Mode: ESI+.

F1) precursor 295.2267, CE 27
mass=79.0538 y=25 ann=C6H7+
mass=81.0693 y=51 ann=C6H9+
mass=83.0849 y=34 ann=C6H11+
mass=85.1006 y=29 ann=C6H13+
mass=90.9762 y=59
mass=93.0695 y=60 ann=C7H9+
mass=95.0851 y=86 ann=C7H11+
mass=97.1008 y=56 ann=C7H13+ loss of C11H18O3
mass=99.0796 y=35 ann=C6H11O+ loss of C12H20O2
mass=105.0693 y=39 ann=C8H9+ loss of C10H22O3
mass=107.0848 y=44 ann=C8H11+ loss of C10H20O3
mass=109.1003 y=45 ann=C8H13+ loss of C10H18O3
mass=111.0800 y=58 ann=C7H11O+ loss of C11H20O2
mass=119.0846 y=40 ann=C9H11+ loss of C9H20O3
mass=121.1002 y=39 ann=C9H13+ loss of C9H18O3
mass=125.0952 y=41 ann=C8H13O+ loss of C10H18O2
mass=133.1002 y=29 ann=C10H13+ loss of C8H18O3
mass=135.1159 y=42 ann=C10H15+ loss of C8H16O3
mass=147.1156 y=27 ann=C11H15+ loss of C7H16O3
mass=148.8447 y=35
mass=149.1312 y=37 ann=C11H17+ loss of C7H14O3
mass=151.1111 y=74 ann=C10H15O+ loss of C8H16O2
mass=158.9628 y=25
mass=161.1314 y=29 ann=C12H17+ loss of C6H14O3
mass=163.1104 y=35 ann=C11H15O+ loss of C7H16O2
mass=165.1260 y=45 ann=C11H17O+ loss of C7H14O2
mass=179.1417 y=46 ann=C12H19O+ loss of C6H12O2
mass=277.2143 y=100 ann=C18H29O2+ loss of H2O
ID: Composition C18H31O3+; not identified further. Retention time: 8.9 min.

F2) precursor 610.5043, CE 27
mass=81.0695 y=17 ann=C6H9+
mass=93.0692 y=11 ann=C7H9+
mass=95.0851 y=13 ann=C7H11+
mass=109.1005 y=14 ann=C8H13+
mass=121.1002 y=10 ann=C9H13+
mass=125.0951 y=9 ann=C8H13O+
mass=133.1006 y=15 ann=C10H13+
mass=135.1157 y=10 ann=C10H15+
mass=147.1159 y=11 ann=C11H15+
mass=149.1314 y=9 ann=C11H17+
mass=151.1104 y=17 ann=C10H15O+
mass=155.1058 y=15 ann=C9H15O2+
mass=159.1158 y=12 ann=C12H15+
mass=161.1313 y=11 ann=C12H17+
mass=173.1161 y=17 ann=C9H17O3+
mass=177.1260 y=9 ann=C12H17O+
mass=179.1413 y=7 ann=C12H19O+
mass=195.1366 y=19 ann=C12H19O2+
mass=207.1364 y=10 ann=C13H19O2+
mass=211.1311 y=10 ann=C12H19O3+
mass=223.1315 y=7 ann=C13H19O3+
mass=257.1881 y=9 ann=C18H25O+
mass=259.2041 y=9 ann=C18H27O+
mass=275.1987 y=50 ann=C18H27O2+
mass=277.2144 y=43 ann=C18H29O2+
mass=293.2089 y=100 ann=C18H29O3+
mass=295.2250 y=34 ann=C18H31O3+
mass=592.5609 y=12
ID: Best formula C36H64O6 as [M+NH4]+; not identified further. Retention time: 9.0 min.

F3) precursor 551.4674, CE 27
mass=81.0695 y=21 ann=C6H9+
mass=83.0848 y=10 ann=C6H11+
mass=95.0851 y=31 ann=C7H11+
mass=97.1005 y=9 ann=C7H13+
mass=99.0798 y=21 ann=C6H11O+
mass=107.0849 y=11 ann=C8H11+
mass=109.1005 y=21 ann=C8H13+
mass=111.0796 y=7 ann=C7H11O+
mass=119.0847 y=8 ann=C9H11+
mass=125.0952 y=11 ann=C8H13O+
mass=133.1002 y=14 ann=C10H13+
mass=135.1159 y=13 ann=C10H15+
mass=147.1156 y=8 ann=C11H15+
mass=149.1314 y=22 ann=C11H17+
mass=151.1106 y=38 ann=C10H15O+
mass=159.1156 y=15 ann=C12H15+
mass=161.1312 y=14 ann=C12H17+
mass=163.1106 y=19 ann=C11H15O+
mass=177.1262 y=83 ann=C12H17O+
mass=179.1417 y=15 ann=C12H19O+
mass=189.1109 y=9 ann=C9H17O4+
mass=195.1366 y=30 ann=C12H19O2+
mass=239.2354 y=18 ann=C16H31O+
mass=241.1934 y=7 ann=C18H25+
mass=259.2038 y=16 ann=C18H27O+
mass=277.2141 y=100 ann=C18H29O2+
mass=295.2244 y=59 ann=C18H31O3+
mass=433.3640 y=16 ann=C28H49O3+ loss of C6H14O2
ID: Ion formula probably C34H63O5+. Retention time: 9.0 min.

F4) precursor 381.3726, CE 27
mass=81.0695 y=6 ann=C6H9+
mass=83.0851 y=6 ann=C6H11+
mass=85.1007 y=4 ann=C6H13+
mass=95.0850 y=10 ann=C7H11+
mass=97.1006 y=8 ann=C7H13+
mass=99.0798 y=3 ann=C6H11O+
mass=107.0849 y=1 ann=C8H11+
mass=109.1006 y=8 ann=C8H13+
mass=111.1163 y=3 ann=C8H15+
mass=113.0955 y=5 ann=C7H13O+
mass=121.1005 y=3 ann=C9H13+
mass=123.1160 y=4 ann=C9H15+
mass=125.1317 y=1 ann=C9H17+
mass=127.1109 y=3 ann=C8H15O+
mass=135.1160 y=3 ann=C10H15+
mass=137.1316 y=3 ann=C10H17+
mass=141.1264 y=2 ann=C9H17O+
mass=149.1315 y=2 ann=C11H17+
mass=151.1472 y=2 ann=C11H19+
mass=155.1419 y=1 ann=C10H19O+
mass=165.1627 y=1 ann=C12H21+
mass=179.1781 y=1 ann=C13H23+
mass=205.1936 y=1 ann=C15H25+ loss of C10H24O2
mass=219.2089 y=1
mass=233.2248 y=1
mass=247.2403 y=1
mass=345.3488 y=2 ann=C25H45+ loss of 2 H2O
mass=381.3699 y=100 ann=C25H49O2+ precursor
ID: Composition C25H49O2+; not identified further. Retention time: 9.0 min.

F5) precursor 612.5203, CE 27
mass=81.0694 y=9 ann=C6H9+
mass=83.0852 y=5 ann=C6H11+
mass=95.0851 y=9 ann=C7H11+
mass=97.1006 y=6 ann=C7H13+
mass=99.0799 y=8 ann=C6H11O+
mass=109.1005 y=6 ann=C8H13+
mass=125.0953 y=5 ann=C8H13O+
mass=133.1003 y=9 ann=C10H13+
mass=135.1160 y=11 ann=C10H15+
mass=149.1315 y=28 ann=C11H17+
mass=151.1107 y=13 ann=C10H15O+
mass=159.1158 y=13 ann=C12H15+
mass=161.1313 y=9 ann=C12H17+
mass=163.1108 y=6 ann=C11H15O+
mass=167.0692 y=15 ann=C9H11O3+
mass=171.1002 y=6 ann=C9H15O3+
mass=177.1263 y=12 ann=C12H17O+
mass=179.1419 y=8 ann=C12H19O+
mass=189.1109 y=13 ann=C9H17O4+
mass=195.1366 y=100 ann=C12H19O2+
mass=213.1470 y=24 ann=C12H21O3+
mass=241.1925 y=6
mass=259.2034 y=10 ann=C18H27O+
mass=265.2502 y=9 ann=C18H33O+
mass=277.2142 y=91 ann=C18H29O2+
mass=279.2299 y=10 ann=C18H31O2+
mass=295.2245 y=62 ann=C18H31O3+
mass=433.3643 y=37
ID: C36H70NO6+; most likely C36H66O6 as [M+NH4]+. No structure assigned. Retention time: 8.9 min.

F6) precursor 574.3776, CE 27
mass=91.0537 y=1
mass=119.0485 y=2
mass=137.0588 y=100 ann=C8H9O2+
mass=216.9219 y=1
mass=217.0150 y=28 ann=C8H9O5S+
mass=312.3816 y=1
mass=364.3802 y=1
ID: C30H56NO7S+; most likely C30H52O7S as [M+NH4]+. No structure assigned. Retention time: 9.0 min.
Possible structures for C30H52O7S [M+NH4]+ (probability): CCCCCCCCCCCCCCCCCCCCCC(=O)OCCc1ccc(O)c(OS(=O)(=O)O)c1 (in silico) (12%); CCCCCCCCCCCCCCCCCCCCCC(=O)OCCc1ccc(OS(=O)(=O)O)c(O)c1 (in silico) (6%); other (82%)

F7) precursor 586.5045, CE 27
mass=81.0694 y=9 ann=C6H9+
mass=95.0850 y=8 ann=C7H11+
mass=99.0800 y=6 ann=C6H11O+
mass=109.1006 y=6 ann=C8H13+
mass=111.0798 y=5 ann=C7H11O+
mass=121.1003 y=6 ann=C9H13+
mass=133.1005 y=7 ann=C10H13+
mass=135.1159 y=6 ann=C10H15+
mass=149.1314 y=24 ann=C11H17+
mass=151.1107 y=13 ann=C10H15O+
mass=155.1057 y=12 ann=C9H15O2+
mass=159.1159 y=10 ann=C12H15+
mass=161.1314 y=7 ann=C12H17+
mass=163.1105 y=6 ann=C11H15O+
mass=165.1260 y=5 ann=C11H17O+
mass=173.1161 y=12 ann=C9H17O3+
mass=177.1260 y=12 ann=C12H17O+
mass=179.1415 y=6 ann=C12H19O+
mass=189.1109 y=6 ann=C9H17O4+
mass=195.1365 y=74 ann=C12H19O2+
mass=213.1470 y=23 ann=C12H21O3+
mass=239.2355 y=5 ann=C16H31O+
mass=241.1931 y=5 ann=C18H25+
mass=257.2460 y=8 ann=C16H33O2+
mass=259.2037 y=10 ann=C18H27O+
mass=277.2141 y=89 ann=C18H29O2+
mass=295.2245 y=100 ann=C18H31O3+
mass=551.4648 y=6 ann=C34H63O5+ loss of H2O + NH3
ID: C34H68NO6+; most likely C34H64O6 as [M+NH4]+. No structure assigned. Class: Fatty Acyls. Retention time: 9.1 min.

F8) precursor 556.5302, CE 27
mass=89.0592 y=1
mass=133.0851 y=1
mass=228.2306 y=1 ann=C14H30NO+
mass=256.2616 y=14 ann=C16H34NO+
mass=283.2609 y=1 ann=C18H35O2+
mass=284.2925 y=1 ann=C18H38NO+
mass=538.5156 y=2 ann=C34H68NO3+ loss of H2O
mass=556.5259 y=100 ann=C34H70NO4+ precursor
ID: Composition C34H70NO4+; not identified further. Retention time: 9.1 min.

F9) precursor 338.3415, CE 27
mass=81.0695 y=27 ann=C6H9+
mass=83.0851 y=46 ann=C6H11+
mass=85.1007 y=14 ann=C6H13+
mass=93.0694 y=10 ann=C7H9+
mass=95.0851 y=43 ann=C7H11+
mass=97.0643 y=16 ann=C6H9O+
mass=97.1006 y=62 ann=C7H13+
mass=100.0751 y=17 ann=C5H10NO+
mass=107.0849 y=18 ann=C8H11+
mass=109.1006 y=29 ann=C8H13+
mass=111.0798 y=17 ann=C7H11O+
mass=111.1162 y=34 ann=C8H15+
mass=114.0907 y=21 ann=C6H12NO+
mass=121.1004 y=30 ann=C9H13+
mass=123.1161 y=18 ann=C9H15+
mass=125.0953 y=16 ann=C8H13O+
mass=125.1317 y=9 ann=C9H17+
mass=128.1061 y=16 ann=C7H14NO+
mass=135.1160 y=40 ann=C10H15+
mass=139.1109 y=14 ann=C9H15O+ loss of C13H29N
mass=142.1217 y=11 ann=C8H16NO+ loss of C14H28
mass=149.1315 y=28 ann=C11H17+ loss of C11H27NO
mass=153.1264 y=10 ann=C10H17O+ loss of C12H27N
mass=163.1471 y=18 ann=C12H19+ loss of C10H25NO
mass=177.1626 y=10 ann=C13H21+ loss of C9H23NO
mass=303.3023 y=42 ann=C22H39+ loss of H2O + NH3
mass=321.3128 y=34 ann=C22H41O+ loss of NH3
mass=338.3392 y=100 ann=C22H44NO+ precursor
ID: Composition C22H44NO+; not identified further. Class: Fatty Acyls. Possibly formed in the source. Retention time: 9.0 min.

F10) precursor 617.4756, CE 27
mass=133.0999 y=1
mass=235.1287 y=16 ann=C12H20NaO3+
mass=305.2434 y=2
mass=317.2064 y=3 ann=C18H30NaO3+
mass=335.2168 y=60 ann=C18H32NaO4+
mass=337.2316 y=1
mass=599.4597 y=1
mass=617.4706 y=100 ann=C36H66NaO6+ precursor
ID: C36H66NaO6+; most likely C36H66O6 as [M+Na]+. No structure assigned. Retention time: 9.0 min.

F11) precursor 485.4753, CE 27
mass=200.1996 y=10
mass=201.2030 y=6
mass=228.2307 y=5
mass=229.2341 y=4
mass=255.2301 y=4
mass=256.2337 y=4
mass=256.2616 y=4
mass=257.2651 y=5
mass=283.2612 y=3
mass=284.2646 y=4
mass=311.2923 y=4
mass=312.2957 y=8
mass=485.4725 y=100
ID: Unknown. Retention time: 8.9 min.

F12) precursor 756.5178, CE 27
mass=81.0694 y=4
mass=95.0848 y=4 ann=C7H11+
mass=107.0848 y=2
mass=109.1003 y=3
mass=121.1003 y=4
mass=131.0842 y=2
mass=133.1002 y=2
mass=135.1158 y=5 ann=C10H15+
mass=149.1313 y=3
mass=151.1107 y=2
mass=163.1107 y=2
mass=179.1418 y=16 ann=C12H19O+
mass=184.0720 y=18 ann=C5H15NO4P+
mass=261.2191 y=2
mass=265.2503 y=3
mass=277.2142 y=33 ann=C18H29O2+
mass=279.2298 y=3
mass=281.9046 y=2
mass=295.2245 y=3
mass=317.2454 y=2
mass=320.2569 y=2
mass=335.2572 y=2
mass=337.2719 y=4 ann=C21H37O3+
mass=351.2509 y=3
mass=491.3700 y=2
mass=589.1938 y=2
mass=597.4841 y=7
mass=615.4941 y=100 ann=C39H67O5+ loss of C2H8NO4P
ID: Composition C41H75NO9P+; not identified further. Class: Glycerophospholipids. Retention time: 8.9 min.

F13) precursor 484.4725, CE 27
mass=200.1995 y=12 ann=C12H26NO+
mass=218.2099 y=1 ann=C12H28NO2+
mass=228.2306 y=11 ann=C14H30NO+
mass=255.2301 y=8 ann=C16H31O2+
mass=256.2617 y=11 ann=C16H34NO+
mass=283.2611 y=9 ann=C18H35O2+
mass=311.2922 y=10 ann=C20H39O2+ loss of C10H23NO
mass=484.4692 y=100 ann=C30H62NO3+ precursor
ID: Formula only (level 4): C30H61NO3, [M+H]+. Retention time: 9.0 min.

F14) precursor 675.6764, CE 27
mass=75.0548 y=2
mass=81.0695 y=4
mass=83.0851 y=6 ann=C6H11+
mass=95.0851 y=6 ann=C7H11+
mass=97.1007 y=8 ann=C7H13+
mass=100.0750 y=2
mass=109.1006 y=5 ann=C8H13+
mass=111.1163 y=5 ann=C8H15+
mass=114.0909 y=3
mass=121.1003 y=3
mass=123.1161 y=4 ann=C9H15+
mass=128.1063 y=4
mass=135.1158 y=6 ann=C10H15+
mass=149.1316 y=5 ann=C11H17+
mass=156.1371 y=3
mass=163.1470 y=4
mass=164.9191 y=3
mass=177.1623 y=2
mass=184.0721 y=3
mass=198.1836 y=2
mass=212.1990 y=2
mass=254.2462 y=2
mass=268.2615 y=3
mass=303.3025 y=23 ann=C22H39+
mass=321.3129 y=36 ann=C22H41O+
mass=337.2336 y=5
mass=338.3393 y=100 ann=C22H44NO+
mass=357.1986 y=3
ID: Composition C44H87N2O2+; not identified further. Retention time: 9.0 min.

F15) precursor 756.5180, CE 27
mass=75.0910 y=2
mass=81.0691 y=3
mass=95.0849 y=6 ann=C7H11+
mass=111.8429 y=2
mass=115.9042 y=2
mass=121.1002 y=3
mass=135.1157 y=7 ann=C10H15+
mass=149.1312 y=5 ann=C11H17+
mass=151.1105 y=4 ann=C10H15O+
mass=159.1150 y=2
mass=179.1417 y=8 ann=C12H19O+
mass=184.0721 y=19 ann=C5H15NO4P+
mass=238.2625 y=2
mass=277.2141 y=37 ann=C18H29O2+
mass=279.2301 y=4
mass=295.2245 y=4
mass=320.2552 y=3
mass=339.2859 y=4
mass=351.2513 y=4
mass=407.1020 y=3
mass=487.1089 y=3
mass=597.4844 y=4
mass=615.4940 y=100 ann=C39H67O5+ loss of C2H8NO4P
ID: Composition C41H75NO9P+; not identified further. Class: Glycerophospholipids. Retention time: 9.0 min.

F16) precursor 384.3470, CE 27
mass=81.0694 y=14 ann=C6H9+
mass=83.0851 y=17 ann=C6H11+
mass=95.0850 y=18 ann=C7H11+
mass=97.1006 y=26 ann=C7H13+
mass=100.0748 y=6 ann=C5H10NO+
mass=107.0847 y=4 ann=C8H11+
mass=109.1005 y=14 ann=C8H13+
mass=111.0795 y=6 ann=C7H11O+
mass=111.1162 y=17 ann=C8H15+
mass=114.0907 y=10 ann=C6H12NO+
mass=121.1004 y=11 ann=C9H13+
mass=123.1160 y=11 ann=C9H15+
mass=125.0950 y=4 ann=C8H13O+
mass=125.1315 y=4 ann=C9H17+
mass=128.1059 y=7 ann=C7H14NO+
mass=135.1160 y=14 ann=C10H15+
mass=137.1313 y=6 ann=C10H17+
mass=139.1105 y=5 ann=C9H15O+
mass=142.1214 y=5 ann=C8H16NO+
mass=149.1315 y=13 ann=C11H17+
mass=156.1369 y=6 ann=C9H18NO+
mass=163.1470 y=10 ann=C12H19+
mass=177.1622 y=6 ann=C13H21+
mass=181.1572 y=4 ann=C12H21O+
mass=247.2392 y=4
mass=303.3024 y=38 ann=C22H39+ loss of CH7NO3
mass=321.3129 y=44 ann=C22H41O+ loss of CH5NO2
mass=338.3392 y=100 ann=C22H44NO+ loss of CH2O2
ID: C23H46NO3+; most likely C23H45NO3 as [M+H]+. No structure assigned. Retention time: 9.0 min.
Possible structures for C23H45NO3 [M+H]+ (probability): 23-amino-23-oxotricosanoic acid, NC(=O)CCCCCCCCCCCCCCCCCCCCCC(=O)O (14%); other (86%)

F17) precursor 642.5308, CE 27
mass=81.0694 y=10 ann=C6H9+
mass=83.0851 y=7 ann=C6H11+
mass=95.0851 y=12 ann=C7H11+
mass=99.0800 y=12 ann=C6H11O+
mass=105.0692 y=10 ann=C8H9+
mass=107.0849 y=8 ann=C8H11+
mass=109.1005 y=10 ann=C8H13+
mass=125.0952 y=10 ann=C8H13O+
mass=133.1002 y=6 ann=C10H13+
mass=135.1160 y=6 ann=C10H15+
mass=151.1109 y=8 ann=C10H15O+
mass=161.1314 y=13 ann=C12H17+
mass=171.1003 y=7 ann=C9H15O3+
mass=179.1418 y=11 ann=C12H19O+
mass=189.1107 y=6 ann=C9H17O4+
mass=227.1262 y=95 ann=C12H19O4+
mass=239.2351 y=6 ann=C16H31O+
mass=241.1932 y=8 ann=C18H25+
mass=259.2039 y=14 ann=C18H27O+
mass=277.2142 y=43 ann=C18H29O2+
mass=313.2714 y=100 ann=C19H37O3+
mass=351.2505 y=58 ann=C21H35O4+
mass=411.3448 y=22 ann=C25H47O4+
mass=467.3698 y=28 ann=C28H51O5+ loss of C9H21NO2
mass=483.3644 y=9 ann=C28H51O6+ loss of C9H21NO
mass=491.4062 y=15
mass=507.4014 y=11
mass=589.4783 y=36 ann=C37H65O5+ loss of 2 H2O + NH3
ID: Ion formula probably C37H72NO7+. Retention time: 8.9 min.

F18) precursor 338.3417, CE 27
mass=81.0695 y=19 ann=C6H9+
mass=83.0851 y=29 ann=C6H11+
mass=85.1007 y=8 ann=C6H13+
mass=93.0694 y=8 ann=C7H9+
mass=95.0850 y=25 ann=C7H11+
mass=97.0643 y=9 ann=C6H9O+
mass=97.1007 y=39 ann=C7H13+
mass=100.0751 y=12 ann=C5H10NO+
mass=107.0849 y=11 ann=C8H11+
mass=109.1006 y=20 ann=C8H13+
mass=111.0798 y=11 ann=C7H11O+
mass=111.1163 y=21 ann=C8H15+
mass=114.0907 y=17 ann=C6H12NO+
mass=121.1005 y=20 ann=C9H13+
mass=123.1161 y=13 ann=C9H15+
mass=125.0953 y=9 ann=C8H13O+
mass=125.1318 y=7 ann=C9H17+
mass=128.1063 y=11 ann=C7H14NO+
mass=135.1160 y=26 ann=C10H15+
mass=137.1315 y=6 ann=C10H17+
mass=139.1109 y=7 ann=C9H15O+ loss of C13H29N
mass=142.1216 y=6 ann=C8H16NO+ loss of C14H28
mass=149.1315 y=21 ann=C11H17+ loss of C11H27NO
mass=163.1469 y=12 ann=C12H19+ loss of C10H25NO
mass=177.1626 y=6 ann=C13H21+ loss of C9H23NO
mass=303.3023 y=28 ann=C22H39+ loss of H2O + NH3
mass=321.3128 y=24 ann=C22H41O+ loss of NH3
mass=338.3393 y=100 ann=C22H44NO+ precursor
ID: [M+H]+ of FA 22:1 amide, C22H43NO; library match, given at the level the spectrum supports. Retention time: 9.1 min.

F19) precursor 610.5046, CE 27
mass=81.0692 y=12 ann=C6H9+
mass=83.0849 y=10 ann=C6H11+
mass=93.0692 y=11 ann=C7H9+
mass=95.0847 y=19 ann=C7H11+
mass=97.1003 y=12 ann=C7H13+
mass=99.0796 y=11 ann=C6H11O+
mass=107.0846 y=13 ann=C8H11+
mass=109.1004 y=15 ann=C8H13+
mass=123.1161 y=12 ann=C9H15+
mass=125.0951 y=10 ann=C8H13O+
mass=133.1001 y=13 ann=C10H13+
mass=135.1157 y=11 ann=C10H15+
mass=139.1107 y=12 ann=C9H15O+
mass=147.1157 y=14 ann=C11H15+
mass=149.1313 y=16 ann=C11H17+
mass=151.1105 y=14 ann=C10H15O+
mass=155.1056 y=17 ann=C9H15O2+
mass=159.1158 y=10 ann=C12H15+
mass=161.1312 y=10 ann=C12H17+
mass=165.0899 y=89 ann=C10H13O2+
mass=179.1421 y=10 ann=C12H19O+
mass=195.1366 y=16 ann=C12H19O2+
mass=275.1985 y=55 ann=C18H27O2+
mass=277.2140 y=42 ann=C18H29O2+
mass=279.2294 y=12 ann=C18H31O2+
mass=293.2088 y=100 ann=C18H29O3+
mass=295.2246 y=38 ann=C18H31O3+
mass=431.3849 y=42 ann=C29H51O2+ loss of C7H17NO4
ID: Ion formula probably C36H68NO6+. Another ion of the same compound would help confirm this. Retention time: 9.1 min.

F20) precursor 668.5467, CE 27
mass=81.0695 y=14 ann=C6H9+
mass=95.0850 y=18 ann=C7H11+
mass=99.0798 y=7 ann=C6H11O+
mass=107.0847 y=7 ann=C8H11+
mass=109.1006 y=13 ann=C8H13+
mass=121.1005 y=10 ann=C9H13+
mass=123.1161 y=7 ann=C9H15+
mass=135.1158 y=7 ann=C10H15+
mass=147.1160 y=8 ann=C11H15+
mass=149.1313 y=10 ann=C11H17+
mass=161.1315 y=7 ann=C12H17+
mass=227.1263 y=21 ann=C12H19O4+
mass=229.1415 y=7 ann=C12H21O4+
mass=243.2092 y=9 ann=C18H27+
mass=261.2196 y=17 ann=C18H29O+
mass=263.2350 y=8 ann=C18H31O+
mass=277.2146 y=12 ann=C18H29O2+
mass=279.2297 y=34 ann=C18H31O2+
mass=335.2556 y=8 ann=C21H35O3+
mass=337.2712 y=100 ann=C21H37O3+
mass=339.2870 y=41 ann=C21H39O3+
mass=351.2506 y=14 ann=C21H35O4+
mass=353.2662 y=52 ann=C21H37O4+
mass=355.2817 y=11 ann=C21H39O4+
mass=371.2766 y=12 ann=C21H39O5+
mass=437.3589 y=8 ann=C27H49O4+
mass=615.4939 y=47 ann=C39H67O5+ loss of 2 H2O + NH3
mass=633.5031 y=21 ann=C39H69O6+ loss of H2O + NH3
ID: Composition C39H74NO7+; not identified further. Retention time: 8.9 min.

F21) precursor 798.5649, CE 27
mass=86.0960 y=3
mass=104.1064 y=1
mass=124.9991 y=2
mass=184.0721 y=100 ann=C5H15NO4P+
mass=798.5588 y=4 ann=C44H81NO9P+ precursor
ID: Lipid PC 36:4;O (C44H80NO9P, [M+H]+); chains and positions are not fixed. Retention time: 8.9 min.

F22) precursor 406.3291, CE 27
mass=245.3083 y=1
mass=360.3210 y=100 ann=C22H43NNaO+ loss of CH2O2
mass=406.3264 y=54 ann=C23H45NNaO3+ precursor
ID: Composition C23H45NNaO3+; not identified further. Retention time: 9.0 min.
Possible structures for C23H45NO3 [M+Na]+ (probability): Serinolamide A, CCCCCCCCCCCCCC=CCCC(=O)N(C)C(CO)COC (26%); 11-(dodecanoylamino)undecanoic acid, CCCCCCCCCCCC(=O)NCCCCCCCCCCC(=O)O (3%); other (71%)

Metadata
Source: Helicoverpa armigera
Instrument: Thermo Fusion Tribrid Orbitrap
Sample: time: early response (0.5-6 h); material: whole larvae; medium: artificial diet; treatment: artificial diet (control); method: positive mode; chromatography: Reversed phase; ACQUITY UPLC HSS T3 (100 x 2.1mm,1.8um)
Dataset: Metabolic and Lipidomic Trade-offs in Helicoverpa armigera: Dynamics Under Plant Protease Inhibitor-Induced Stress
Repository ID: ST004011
